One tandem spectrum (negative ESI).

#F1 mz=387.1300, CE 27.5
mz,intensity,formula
59.0138,86,C2H3O2-
71.0138,22,C3H3O2-
73.0295,3,
79.0552,3,
85.0295,6,C4H5O2-
89.0245,20,C3H5O3-
101.0243,14,C4H5O3-
113.0245,9,C5H5O3-
119.0352,8,C4H7O4-
123.0453,100,C7H7O2-
124.0165,5,
139.0402,16,C7H7O3-
147.0451,4,C9H7O2-
163.1128,32,C11H15O-
177.0193,6,C9H5O4-
192.0427,9,
207.0665,22,C11H11O4-
267.0876,18,C13H15O6-
Call: The ion is C17H23O10-. (p = 0.99).

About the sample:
Source given for the study: Zanthoxylum armatum
MS platform: Q Exactive
Title: Reference metabolome of Zanthoxylum armatum, several tissues, redundant spectra removed
